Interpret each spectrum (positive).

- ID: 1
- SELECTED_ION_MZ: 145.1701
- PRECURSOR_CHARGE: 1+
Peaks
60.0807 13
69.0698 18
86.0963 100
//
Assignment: The ion is C8H21N2+. Class: Organonitrogen compounds. Eluted at 0.7 min.
Fragment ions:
60.0807 = C3H10N+ loss of C5H11N
69.0698 = C5H9+ loss of C3H12N2
86.0963 = C5H12N+ loss of C3H9N
Candidates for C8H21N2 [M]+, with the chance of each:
C[N+](C)(C)CCCCCN (39%)
none of these (61%)

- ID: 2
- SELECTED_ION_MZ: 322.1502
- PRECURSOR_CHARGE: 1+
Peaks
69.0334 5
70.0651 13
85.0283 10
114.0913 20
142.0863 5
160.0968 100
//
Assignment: The ion is C13H24NO8+. Eluted at 0.8 min.
Fragment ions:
69.0334 = C4H5O+
70.0651 = C4H8N+
85.0283 = C4H5O2+
114.0913 = C6H12NO+
142.0863 = C7H12NO2+
160.0968 = C7H14NO3+

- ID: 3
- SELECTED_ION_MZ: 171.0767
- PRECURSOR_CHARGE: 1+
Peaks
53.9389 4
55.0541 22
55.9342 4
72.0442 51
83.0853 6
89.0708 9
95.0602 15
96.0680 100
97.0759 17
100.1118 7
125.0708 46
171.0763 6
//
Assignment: The ion is C7H11N2O3+. Class: Azoles. Eluted at 0.8 min.
Fragment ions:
55.0541 = C4H7+
72.0442 = C3H6NO+ loss of C4H5NO2
83.0853 = C6H11+ loss of CN2O3
89.0708 = C3H9N2O+ loss of C4H2O2
95.0602 = C5H7N2+ loss of C2H4O3
97.0759 = C5H9N2+ loss of C2H2O3
125.0708 = C6H9N2O+ loss of CH2O2
171.0763 = C7H11N2O3+ (precursor)

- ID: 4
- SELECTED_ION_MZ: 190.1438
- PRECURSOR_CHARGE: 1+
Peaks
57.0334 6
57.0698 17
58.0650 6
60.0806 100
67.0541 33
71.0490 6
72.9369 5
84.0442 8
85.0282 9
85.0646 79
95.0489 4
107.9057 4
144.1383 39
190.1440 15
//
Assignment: C9H20NO3+; most likely C9H19NO3 as [M+H]+. No structure assigned. Eluted at 0.8 min.
Fragment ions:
57.0334 = C3H5O+
57.0698 = C4H9+
58.0650 = C3H8N+
60.0806 = C3H10N+
67.0541 = C5H7+
71.0490 = C4H7O+
84.0442 = C4H6NO+
85.0282 = C4H5O2+
85.0646 = C5H9O+
95.0489 = C6H7O+ loss of C3H13NO2
144.1383 = C8H18NO+ loss of CH2O2
190.1440 = C9H20NO3+ (precursor)
Candidates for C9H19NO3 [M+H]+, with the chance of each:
2-hydroxy-6-(trimethylazaniumyl)hexanoate, C[N+](C)(C)CCCCC(O)C(=O)[O-] (23%)
none of these (77%)

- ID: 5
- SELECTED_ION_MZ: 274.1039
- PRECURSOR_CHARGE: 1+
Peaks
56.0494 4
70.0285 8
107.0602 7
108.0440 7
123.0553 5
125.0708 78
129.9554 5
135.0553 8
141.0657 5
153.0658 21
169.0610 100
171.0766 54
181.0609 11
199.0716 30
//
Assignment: C10H16N3O6+; most likely C10H15N3O6 as [M+H]+. No structure assigned. Class: Carboxylic acids and derivatives. Eluted at 0.8 min.
Fragment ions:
56.0494 = C3H6N+
70.0285 = C3H4NO+
107.0602 = C6H7N2+
108.0440 = C6H6NO+
123.0553 = C6H7N2O+
125.0708 = C6H9N2O+
135.0553 = C7H7N2O+
141.0657 = C6H9N2O2+
153.0658 = C7H9N2O2+
169.0610 = C7H9N2O3+
171.0766 = C7H11N2O3+
181.0609 = C8H9N2O3+ loss of C2H7NO3
199.0716 = C8H11N2O4+ loss of C2H5NO2

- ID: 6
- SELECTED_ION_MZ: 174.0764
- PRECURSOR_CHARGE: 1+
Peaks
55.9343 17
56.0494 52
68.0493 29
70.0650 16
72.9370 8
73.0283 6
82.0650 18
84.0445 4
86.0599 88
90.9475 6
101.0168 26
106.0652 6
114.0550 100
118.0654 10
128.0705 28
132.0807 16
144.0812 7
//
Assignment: C7H12NO4+; most likely C7H11NO4 as [M+H]+. No structure assigned. Eluted at 0.8 min.
Fragment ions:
56.0494 = C3H6N+
68.0493 = C4H6N+
70.0650 = C4H8N+
73.0283 = C3H5O2+
82.0650 = C5H8N+ loss of C2H4O4
84.0445 = C4H6NO+ loss of C3H6O3
86.0599 = C4H8NO+ loss of C3H4O3
114.0550 = C5H8NO2+ loss of C2H4O2
128.0705 = C6H10NO2+ loss of CH2O2
Candidates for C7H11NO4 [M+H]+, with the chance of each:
5-carboxymethylproline, O=C(O)CC1CCC(C(=O)O)N1 (14%)
2-(prop-2-enylamino)butanedioic acid, C=CCNC(CC(=O)O)C(=O)O (5%)
2-(ethylideneamino)pentanedioic acid, CC=NC(CCC(=O)O)C(=O)O (4%)
none of these (77%)

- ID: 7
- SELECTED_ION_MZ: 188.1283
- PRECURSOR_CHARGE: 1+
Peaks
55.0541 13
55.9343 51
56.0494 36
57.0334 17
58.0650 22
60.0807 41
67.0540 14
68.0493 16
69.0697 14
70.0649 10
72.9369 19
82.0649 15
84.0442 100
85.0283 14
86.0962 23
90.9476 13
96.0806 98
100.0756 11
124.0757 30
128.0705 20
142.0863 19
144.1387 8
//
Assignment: The ion is C9H18NO3+. Eluted at 0.9 min.
Fragment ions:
55.0541 = C4H7+
56.0494 = C3H6N+
57.0334 = C3H5O+
58.0650 = C3H8N+
60.0807 = C3H10N+
67.0540 = C5H7+
68.0493 = C4H6N+
69.0697 = C5H9+
70.0649 = C4H8N+
82.0649 = C5H8N+
84.0442 = C4H6NO+
85.0283 = C4H5O2+
86.0962 = C5H12N+
96.0806 = C6H10N+ loss of C3H8O3
100.0756 = C5H10NO+ loss of C4H8O2
124.0757 = C7H10NO+ loss of C2H8O2
128.0705 = C6H10NO2+ loss of C3H8O
142.0863 = C7H12NO2+ loss of C2H6O
144.1387 = C8H18NO+ loss of CO2

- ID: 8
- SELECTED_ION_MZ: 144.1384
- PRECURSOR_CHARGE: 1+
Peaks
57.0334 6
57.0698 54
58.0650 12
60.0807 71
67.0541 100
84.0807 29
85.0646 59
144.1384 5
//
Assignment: The ion is C8H18NO+. Co-elutes with scan 4, which gives this ion as a fragment: possibly formed in the source. Eluted at 0.9 min.
Fragment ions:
57.0334 = C3H5O+ loss of C5H13N
57.0698 = C4H9+ loss of C4H9NO
58.0650 = C3H8N+ loss of C5H10O
60.0807 = C3H10N+ loss of C5H8O
67.0541 = C5H7+ loss of C3H11NO
84.0807 = C5H10N+ loss of C3H8O
85.0646 = C5H9O+ loss of C3H9N
144.1384 = C8H18NO+ (precursor)

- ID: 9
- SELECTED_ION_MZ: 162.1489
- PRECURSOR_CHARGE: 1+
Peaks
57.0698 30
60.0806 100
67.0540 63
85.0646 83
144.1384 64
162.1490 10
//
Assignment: The ion is C8H20NO2+. Eluted at 0.9 min.
Fragment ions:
57.0698 = C4H9+
60.0806 = C3H10N+
67.0540 = C5H7+ loss of C3H13NO2
85.0646 = C5H9O+ loss of C3H11NO
144.1384 = C8H18NO+ loss of H2O
162.1490 = C8H20NO2+ (precursor)
Candidates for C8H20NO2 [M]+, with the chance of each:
2,5-dihydroxypentyl(trimethyl)azanium, C[N+](C)(C)CC(O)CCCO (10%)
C[N+](C)(C)CCCCC(O)O (in silico) (3%)
none of these (87%)

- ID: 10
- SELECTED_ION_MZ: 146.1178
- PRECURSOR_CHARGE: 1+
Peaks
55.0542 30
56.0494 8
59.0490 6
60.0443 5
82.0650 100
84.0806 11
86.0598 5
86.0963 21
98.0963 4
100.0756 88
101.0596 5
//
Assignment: The ion is C7H16NO2+. Eluted at 0.9 min.
Fragment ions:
55.0542 = C4H7+ loss of C3H9NO2
56.0494 = C3H6N+ loss of C4H10O2
59.0490 = C3H7O+ loss of C4H9NO
60.0443 = C2H6NO+ loss of C5H10O
82.0650 = C5H8N+ loss of C2H8O2
84.0806 = C5H10N+ loss of C2H6O2
86.0598 = C4H8NO+ loss of C3H8O
86.0963 = C5H12N+ loss of C2H4O2
98.0963 = C6H12N+ loss of CH4O2
100.0756 = C5H10NO+ loss of C2H6O
101.0596 = C5H9O2+ loss of C2H7N

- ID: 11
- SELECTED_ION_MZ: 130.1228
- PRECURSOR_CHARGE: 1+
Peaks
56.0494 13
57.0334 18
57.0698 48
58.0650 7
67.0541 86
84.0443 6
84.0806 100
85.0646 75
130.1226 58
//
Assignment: The ion is C7H16NO+. Eluted at 0.9 min.
Fragment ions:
56.0494 = C3H6N+ loss of C4H10O
57.0334 = C3H5O+ loss of C4H11N
57.0698 = C4H9+ loss of C3H7NO
58.0650 = C3H8N+ loss of C4H8O
67.0541 = C5H7+ loss of C2H9NO
84.0806 = C5H10N+ loss of C2H6O
85.0646 = C5H9O+ loss of C2H7N
130.1226 = C7H16NO+ (precursor)

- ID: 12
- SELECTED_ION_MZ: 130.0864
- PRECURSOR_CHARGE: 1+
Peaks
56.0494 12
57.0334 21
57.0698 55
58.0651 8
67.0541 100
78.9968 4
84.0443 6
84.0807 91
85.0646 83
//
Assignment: C6H12NO2+; most likely C6H11NO2 as [M+H]+. No structure assigned. Eluted at 0.9 min.
Fragment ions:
56.0494 = C3H6N+ loss of C3H6O2
57.0334 = C3H5O+ loss of C3H7NO
57.0698 = C4H9+ loss of C2H3NO2
58.0651 = C3H8N+ loss of C3H4O2
67.0541 = C5H7+ loss of CH5NO2
84.0443 = C4H6NO+ loss of C2H6O
84.0807 = C5H10N+ loss of CH2O2
85.0646 = C5H9O+ loss of CH3NO

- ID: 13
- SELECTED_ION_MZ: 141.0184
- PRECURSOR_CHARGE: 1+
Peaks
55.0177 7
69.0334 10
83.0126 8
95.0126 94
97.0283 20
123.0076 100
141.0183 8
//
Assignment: The ion is C6H5O4+. Eluted at 1.0 min.
Fragment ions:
55.0177 = C3H3O+ loss of C3H2O3
69.0334 = C4H5O+ loss of C2O3
83.0126 = C4H3O2+ loss of C2H2O2
95.0126 = C5H3O2+ loss of CH2O2
97.0283 = C5H5O2+ loss of CO2
141.0183 = C6H5O4+ (precursor)

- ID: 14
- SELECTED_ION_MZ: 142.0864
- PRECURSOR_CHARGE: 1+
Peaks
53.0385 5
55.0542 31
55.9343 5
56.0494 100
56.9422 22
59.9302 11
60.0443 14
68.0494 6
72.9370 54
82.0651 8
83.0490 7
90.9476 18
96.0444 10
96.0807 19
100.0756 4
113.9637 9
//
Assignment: The ion is C7H12NO2+. Possibly formed in the source. Eluted at 1.0 min.
Fragment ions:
53.0385 = C4H5+ loss of C3H7NO2
55.0542 = C4H7+ loss of C3H5NO2
56.0494 = C3H6N+ loss of C4H6O2
60.0443 = C2H6NO+ loss of C5H6O
68.0494 = C4H6N+ loss of C3H6O2
82.0651 = C5H8N+ loss of C2H4O2
83.0490 = C5H7O+ loss of C2H5NO
96.0444 = C5H6NO+ loss of C2H6O
96.0807 = C6H10N+ loss of CH2O2
100.0756 = C5H10NO+ loss of C2H2O

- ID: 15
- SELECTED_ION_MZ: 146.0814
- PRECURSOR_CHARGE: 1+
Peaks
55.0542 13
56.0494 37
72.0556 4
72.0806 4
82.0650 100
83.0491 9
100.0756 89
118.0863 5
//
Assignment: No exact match. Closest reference: ACPD, NC1(C(=O)O)CCC(C(=O)O)C1 ([M+H]+ 174.0761), shifted by -27.9949 (-CO). 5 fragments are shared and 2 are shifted. So [M+H]+ of C6H11NO3. The link is tentative. Eluted at 1.0 min.
Fragment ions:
55.0542 = C4H7+ loss of C2H5NO3
82.0650 = C5H8N+ loss of CH2O2 + H2O
83.0491 = C5H7O+ loss of CH5NO2
100.0756 = C5H10NO+ loss of CH2O2

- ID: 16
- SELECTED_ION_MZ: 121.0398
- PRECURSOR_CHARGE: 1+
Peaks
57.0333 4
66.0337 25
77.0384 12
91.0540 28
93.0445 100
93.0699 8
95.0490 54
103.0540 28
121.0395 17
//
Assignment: The ion is C6H5N2O+. Eluted at 1.0 min.
Fragment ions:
66.0337 = C4H4N+ loss of C2HNO
93.0445 = C5H5N2+ loss of CO
121.0395 = C6H5N2O+ (precursor)
Candidates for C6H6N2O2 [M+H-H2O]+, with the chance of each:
Urocanic acid, O=C(O)C=Cc1cnc[nH]1 (30%)
none of these (70%)

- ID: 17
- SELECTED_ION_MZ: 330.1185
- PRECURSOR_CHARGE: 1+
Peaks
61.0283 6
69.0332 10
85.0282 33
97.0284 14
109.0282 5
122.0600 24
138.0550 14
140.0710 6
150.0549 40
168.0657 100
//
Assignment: The ion is C14H20NO8+. Eluted at 1.1 min.
Fragment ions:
61.0283 = C2H5O2+
69.0332 = C4H5O+
85.0282 = C4H5O2+
97.0284 = C5H5O2+
109.0282 = C6H5O2+
122.0600 = C7H8NO+
138.0550 = C7H8NO2+
140.0710 = C7H10NO2+
150.0549 = C8H8NO2+
168.0657 = C8H10NO3+

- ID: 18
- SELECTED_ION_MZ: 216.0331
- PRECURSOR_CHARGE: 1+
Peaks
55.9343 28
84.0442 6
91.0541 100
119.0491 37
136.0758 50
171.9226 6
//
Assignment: The ion is C8H10NO4S+. Eluted at 1.2 min.
Fragment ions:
84.0442 = C4H6NO+
91.0541 = C7H7+
119.0491 = C8H7O+ loss of H3NO3S
136.0758 = C8H10NO+ loss of SO3
Candidates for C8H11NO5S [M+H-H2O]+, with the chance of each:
[4-(2-amino-1-hydroxyethyl)phenyl] hydrogen sulfate, NCC(O)c1ccc(OS(=O)(=O)O)cc1 (21%)
[3-(2-amino-1-hydroxyethyl)phenyl] hydrogen sulfate, NCC(O)c1cccc(OS(=O)(=O)O)c1 (20%)
none of these (59%)

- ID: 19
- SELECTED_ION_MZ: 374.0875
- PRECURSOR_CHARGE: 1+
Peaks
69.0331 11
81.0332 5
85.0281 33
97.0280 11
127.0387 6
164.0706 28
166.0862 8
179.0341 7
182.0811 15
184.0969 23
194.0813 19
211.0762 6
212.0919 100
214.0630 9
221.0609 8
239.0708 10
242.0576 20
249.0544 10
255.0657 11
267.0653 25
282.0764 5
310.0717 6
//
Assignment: Level 4: C18H16NO8+. Eluted at 1.2 min.
Fragment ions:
69.0331 = C4H5O+
81.0332 = C5H5O+
85.0281 = C4H5O2+
97.0280 = C5H5O2+
127.0387 = C6H7O3+
164.0706 = C9H10NO2+
179.0341 = C9H7O4+
194.0813 = C10H12NO3+
239.0708 = C15H11O3+
242.0576 = C14H10O4+•
249.0544 = C16H9O3+
255.0657 = C15H11O4+
267.0653 = C16H11O4+
282.0764 = C16H12NO4+ loss of C2H4O4
310.0717 = C17H12NO5+ loss of CH2O2 + H2O

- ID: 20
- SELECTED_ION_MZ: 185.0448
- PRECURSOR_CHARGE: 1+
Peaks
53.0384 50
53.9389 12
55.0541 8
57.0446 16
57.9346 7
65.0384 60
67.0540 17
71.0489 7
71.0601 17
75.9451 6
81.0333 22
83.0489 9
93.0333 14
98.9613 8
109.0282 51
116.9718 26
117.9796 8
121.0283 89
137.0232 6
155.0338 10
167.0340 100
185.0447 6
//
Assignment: C8H9O5+; most likely C8H8O5 as [M+H]+. No structure assigned. Eluted at 1.3 min.
Fragment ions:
53.0384 = C4H5+
55.0541 = C4H7+
65.0384 = C5H5+
67.0540 = C5H7+
71.0489 = C4H7O+
81.0333 = C5H5O+
83.0489 = C5H7O+
93.0333 = C6H5O+ loss of C2H4O4
109.0282 = C6H5O2+ loss of C2H4O3
121.0283 = C7H5O2+ loss of CH2O2 + H2O
137.0232 = C7H5O3+ loss of CH4O2
155.0338 = C7H7O4+ loss of CH2O
167.0340 = C8H7O4+ loss of H2O
185.0447 = C8H9O5+ (precursor)

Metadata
Sample origin: Piper
MS platform: Orbitrap ID-X
Preparation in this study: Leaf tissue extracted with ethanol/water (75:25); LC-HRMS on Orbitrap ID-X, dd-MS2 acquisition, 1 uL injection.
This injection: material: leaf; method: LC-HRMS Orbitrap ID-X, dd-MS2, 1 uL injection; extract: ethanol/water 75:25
Data set: Piper Plants LC-HRMS Screening
Tags: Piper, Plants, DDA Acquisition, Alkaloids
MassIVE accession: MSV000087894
